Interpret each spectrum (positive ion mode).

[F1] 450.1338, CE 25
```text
269.0594: 34
274.1076: 39
291.0979: 38
319.1294: 62 C16H19N2O5+
331.1290: 63 C17H19N2O5+
372.1559: 205 C19H22N3O5+
373.0864: 146 C18H17N2O5S+
373.1638: 1000 C19H23N3O5+•
389.1171: 31
406.1438: 306 C19H24N3O5S+
433.1075: 57 C20H21N2O7S+
450.1344: 146 precursor
```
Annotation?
C20H24N3O7S+ fits the precursor and fragments; [M+H]+ of C20H23N3O7S. Structure not assigned.

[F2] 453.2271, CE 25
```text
60.0808: 22 C3H10N+
126.0220: 73 C2H8NO3S+
144.1019: 21 C7H14NO2+
162.1125: 14
185.1173: 48 C10H17O3+
203.1280: 99 C10H19O4+
269.1385: 33 C14H21O5+
274.1110: 52 C12H20NO4S+
277.1060: 29
277.1412: 59
287.1493: 66 C14H23O6+
292.1215: 133 C12H22NO5S+
295.0854: 21 C11H19O7S+
327.2282: 42 C17H31N2O4+
328.2122: 466 C17H30NO5+
394.1536: 49 C16H28NO8S+
453.2275: 1000 precursor
```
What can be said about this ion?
C19H37N2O8S+; most likely C19H36N2O8S as [M+H]+. No structure assigned. Class: Fatty Acyls.
Ranked candidates for C19H36N2O8S [M+H]+: C[N+](C)(C)CC(CC(=O)[O-])OC(=O)CCCCCCCCC(=O)NCCS(=O)(=O)O (in silico), p=9%; CCCCCCCC(C(=O)NCCS(=O)(=O)O)C(=O)OC(CC(=O)[O-])C[N+](C)(C)C (in silico), p=3%; none of these, p=88%

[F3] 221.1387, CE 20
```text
89.0601: 1000 C4H9O2+
90.9770: 410
98.9757: 44
131.9859: 80
133.0863: 347 C6H13O3+
157.9649: 63
161.0962: 77
161.1329: 100
165.0546: 74
174.9918: 62
175.0765: 40
175.0871: 85
175.1116: 73
179.1068: 57
193.0023: 46
198.0017: 81
203.1067: 51
203.1438: 63
```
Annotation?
C10H21O5+; most likely C10H20O5 as [M+H]+. No structure assigned.
Ranked candidates: 15-Crown-5, C1COCCOCCOCCOCCO1 as [M+H]+, p=50%; pentaethylene glycol, OCCOCCOCCOCCOCCO as [M+H-H2O]+, p=14%; none of these, p=36%

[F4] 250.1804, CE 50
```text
55.0542: 55 C4H7+
55.9344: 33
56.9648: 85
58.0653: 1000 C3H8N+
79.0542: 32
81.0699: 45 C6H9+
84.9597: 40
88.1258: 30
98.0600: 32
102.9703: 38
132.9589: 33
147.0684: 31
188.9390: 37
196.2167: 31
196.9328: 30
207.9822: 51
219.0927: 30
224.9268: 34
```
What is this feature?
C15H24NO2+; most likely C15H23NO2 as [M+H]+. No structure assigned.
Ranked candidates for C15H23NO2 [M+H]+: N,O-Desmethyltramadol, CN(C)CC1CCCCC1(O)c1cccc(O)c1, p=43%; COc1cccc(C2(O)CCCC2CN(C)C)c1, p=3%; none of these, p=54%

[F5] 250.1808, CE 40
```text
56.9649: 94
58.0654: 1000 C3H8N+
83.0856: 46 C6H11+
84.9598: 64
93.0705: 31
95.0491: 41 C6H7O+
105.0701: 61 C8H9+
124.0392: 36
141.0000: 39
144.0812: 44
204.1026: 76
224.9282: 55
226.9281: 48
232.0972: 37
```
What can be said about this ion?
Composition C15H24NO2+; not identified further.
Ranked candidates for C15H23NO2 [M+H]+: N,O-Desmethyltramadol, CN(C)CC1CCCCC1(O)c1cccc(O)c1, p=40%; COc1cccc(C2(O)CCCC2CN(C)C)c1, p=3%; none of these, p=57%

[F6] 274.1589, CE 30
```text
105.0700: 204 C8H9+
174.9900: 34
180.0808: 89 C13H10N+
181.0887: 230 C13H11N+•
196.1120: 1000 C14H14N+
232.0339: 48
238.0501: 44
274.1584: 340 precursor
```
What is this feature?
C20H20N+; most likely C20H19N as [M+H]+. No structure assigned.
Ranked candidates for C20H19N [M+H]+: N-phenyl-2-(1-phenylethyl)aniline, CC(c1ccccc1)c1ccccc1Nc1ccccc1, p=43%; CC(c1ccccc1)c1cccc(-c2ccccc2)c1N (in silico), p=8%; none of these, p=49%

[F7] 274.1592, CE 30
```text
105.0700: 220 C8H9+
180.0807: 75 C13H10N+
181.0888: 184 C13H11N+•
196.1122: 1000 C14H14N+
238.0501: 40
274.1583: 300 precursor
```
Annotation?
C20H20N+; most likely C20H19N as [M+H]+. No structure assigned.
Ranked candidates for C20H19N [M+H]+: N-phenyl-2-(1-phenylethyl)aniline, CC(c1ccccc1)c1ccccc1Nc1ccccc1, p=43%; CC(c1ccccc1)c1cccc(-c2ccccc2)c1N (in silico), p=8%; none of these, p=49%

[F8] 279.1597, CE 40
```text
56.9648: 136
57.0699: 70 C4H9+
84.9596: 101
91.0543: 54 C7H7+
93.0700: 60 C7H9+
95.0494: 50 C6H7O+
105.0334: 145 C7H5O+
105.0700: 48 C8H9+
119.0855: 57 C9H11+
120.0809: 81
121.0285: 50 C7H5O2+
133.1012: 59 C10H13+
137.0960: 55 C9H13O+
149.0235: 1000 C8H5O3+
158.9881: 69
163.0277: 187
165.0912: 243 C10H13O2+
170.9950: 47
189.0436: 52
193.0167: 58
198.0234: 52
200.9184: 102
211.0280: 79
218.9291: 44
219.0571: 231
220.0058: 71
228.9140: 44
251.1179: 78
```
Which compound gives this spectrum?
Composition C16H23O4+; not identified further. Class: Benzene and substituted derivatives.
Ranked candidates for C16H22O4 [M+H]+: Dibutyl phthalate, CCCCOC(=O)c1ccccc1C(=O)OCCCC, p=19%; O=C1CCC2(CC1)OOC1(O2)C2CC3CC(C2)CC1C3, p=12%; Diisobutyl phthalate, CC(C)COC(=O)c1ccccc1C(=O)OCC(C)C, p=3%; none of these, p=66%

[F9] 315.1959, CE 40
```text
69.0701: 36 C5H9+
84.0809: 45
84.9597: 87
93.0698: 31
107.0856: 46 C8H11+
130.0650: 32
131.0855: 61 C10H11+
143.0379: 33
143.0852: 33 C11H11+
145.0648: 56 C10H9O+
147.0804: 64 C10H11O+
157.0649: 53 C11H9O+
161.0486: 44
171.0806: 88 C12H11O+
171.1171: 37 C13H15+
187.0755: 41
187.1119: 1000 C13H15O+
188.0707: 72
199.1122: 140 C14H15O+
209.1330: 49 C16H17+
213.1276: 109 C15H17O+
219.9056: 32
227.1432: 58 C16H19O+
232.9284: 32
255.0907: 42
315.1958: 34 precursor
```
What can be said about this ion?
Formula C20H26O3, ion [M+H]+. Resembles 1,4a-dimethyl-9-oxo-7-propan-2-yl-3,4,10,10a-tetrahydro-2H-phenanthrene-1-carboxylic acid (CC(C)c1ccc2c(c1)C(=O)CC1C(C)(C(=O)O)CCCC21C) but not peak for peak; possibly an isomer. Class: Lipids and lipid-like molecules > Prenol lipids.

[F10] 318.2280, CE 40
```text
60.0808: 52 C3H10N+
69.0701: 172 C5H9+
85.0287: 1000 C4H5O2+
111.1172: 73 C8H15+
139.1121: 78 C9H15O+
144.1022: 36
```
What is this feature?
Lipid: CAR 9:0;O (C16H31NO5, [M+H]+).

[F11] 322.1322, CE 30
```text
86.9900: 64 C3H3OS+
93.0700: 50 C7H9+
97.0109: 188 C5H5S+
105.0005: 57 C3H5O2S+
105.0335: 52 C7H5O+
109.1014: 202 C8H13+
114.0008: 52 C4H4NOS+
119.0857: 172 C9H11+
120.0809: 114 C8H10N+
132.0116: 310 C4H6NO2S+
137.0963: 326 C9H13O+
155.1068: 169 C9H15O2+
169.0681: 64 C9H13OS+
173.1174: 188 C9H17O3+
177.0734: 94 C11H13S+
195.0840: 350 C11H15OS+
206.0113: 98 C6H8NO5S+
212.1106: 457 C11H18NOS+
213.0946: 274 C11H17O2S+
223.0789: 121 C12H15O2S+
230.1212: 361 C11H20NO2S+
237.0801: 57 C9H17O5S+
240.1056: 677 C12H18NO2S+
258.1160: 1000 C12H20NO3S+
259.1002: 483 C12H19O4S+
276.1266: 172 C12H22NO4S+
281.0698: 198
299.0802: 129
```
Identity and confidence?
C13H24NO6S+; most likely C13H23NO6S as [M+H]+. No structure assigned. Class: Carboxylic acids and derivatives.

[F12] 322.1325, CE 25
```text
86.9900: 60 C3H3OS+
97.0108: 129 C5H5S+
109.1013: 182 C8H13+
119.0857: 108 C9H11+
120.0810: 89 C8H10N+
132.0118: 206 C4H6NO2S+
137.0964: 153 C9H13O+
155.1069: 113 C9H15O2+
173.1173: 65 C9H17O3+
195.0844: 203 C11H15OS+
212.1111: 241 C11H18NOS+
213.0945: 148 C11H17O2S+
219.1502: 74
230.1216: 169 C11H20NO2S+
237.0808: 78
240.1059: 489 C12H18NO2S+
248.0332: 78
257.8429: 74
258.1165: 1000 C12H20NO3S+
259.1004: 620 C12H19O4S+
275.8524: 70
276.1270: 251 C12H22NO4S+
281.0703: 102
286.1117: 382 C13H20NO4S+
299.0623: 66
299.0809: 163
305.1062: 110 C13H21O6S+
322.1324: 946 precursor
```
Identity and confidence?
C13H24NO6S+; most likely C13H23NO6S as [M+H]+. No structure assigned. Class: Carboxylic acids and derivatives.

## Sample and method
Source given for the study: Homo sapiens
Study: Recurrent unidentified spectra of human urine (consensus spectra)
